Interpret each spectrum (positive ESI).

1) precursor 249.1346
<10%: 81.044, 99.068, 124.087 [C6H10N3+], 150.066, 162.102 [C9H12N3+ (C3H5NO2 lost)], 187.123, 231.109
10-30%: 190.097 [C10H12N3O+ (C2H5NO lost)], 204.113 [C11H14N3O+ (CH3NO lost)], 221.139
>30%: 122.071 [C6H8N3+], 123.079 [C6H9N3+•], 249.135 [C12H17N4O2+ (precursor)]
-> Precursor ion composition C12H17N4O2+; no structure assigned. It comes off at 1.3 min.

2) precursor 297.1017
<10%: 81.044 [C4H5N2+], 123.080 [C8H11O+], 150.066 [C7H8N3O+], 152.028 [C6H6N3S+], 165.077, 167.092 [C7H11N4O+], 171.070 [C6H11N4S+], 199.065 [C7H11N4OS+ (C5H6O2 lost)], 237.134 [C11H17N4O2+ (COS lost)], 249.134, 269.107 [C11H17N4O2S+ (CO lost)]
10-30%: 154.043 [C6H8N3S+], 197.085 [C8H13N4S+], 269.143, 297.106
>30%: 122.071 [C6H8N3+], 163.098 [C8H11N4+], 191.093 [C9H11N4O+]
-> Ion formula probably C12H17N4O3S+. It comes off at 1.2 min.

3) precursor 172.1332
<10%: 55.054, 72.044, 112.112 [C7H14N+ (C2H4O2 lost)], 148.977
10-30%: 83.085 [C6H11+ (C3H7NO2 lost)]
>30%: 90.055 [C3H8NO2+ (C6H10 lost)], 172.133 [C9H18NO2+ (precursor)]
-> Likely formula C9H17NO2 ([M+H]+, ion C9H18NO2+). It comes off at 1.3 min.
Possible structures for C9H17NO2 [M+H]+ (probability): 3-(cyclohexylamino)propanoic acid, O=C(O)CCNC1CCCCC1 (0.41); not listed (0.59)

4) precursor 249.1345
<10%: 81.044, 99.068, 124.087 [C6H10N3+], 150.066, 176.082
10-30%: 162.102 [C9H12N3+ (C3H5NO2 lost)], 190.097 [C10H12N3O+ (C2H5NO lost)], 204.113 [C11H14N3O+ (CH3NO lost)], 221.139
>30%: 122.071 [C6H8N3+], 123.079 [C6H9N3+•], 249.135 [C12H17N4O2+ (precursor)]
-> The ion is best explained as C12H17N4O2+. It comes off at 1.3 min.

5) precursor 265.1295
<10%: 99.044 [C5H7O2+], 122.071 [C6H8N3+], 168.097, 237.134 [C11H17N4O2+ (CO lost)]
10-30%: 139.098 [C6H11N4+], 265.129 [C12H17N4O3+ (precursor)]
>30%: 167.093 [C7H11N4O+ (C5H6O2 lost)]
-> Likely formula C12H16N4O3 ([M+H]+, ion C12H17N4O3+). It comes off at 1.1 min.

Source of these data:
Species: Ostreopsis
Acquired on: LTQ Orbitrap Elite
Sample metadata: extract: PPL solid phase extraction at pH 8; material: culture supernatant
Study: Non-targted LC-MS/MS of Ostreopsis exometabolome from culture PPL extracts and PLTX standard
Keywords: Ostreopsis, DOM, exometabolome
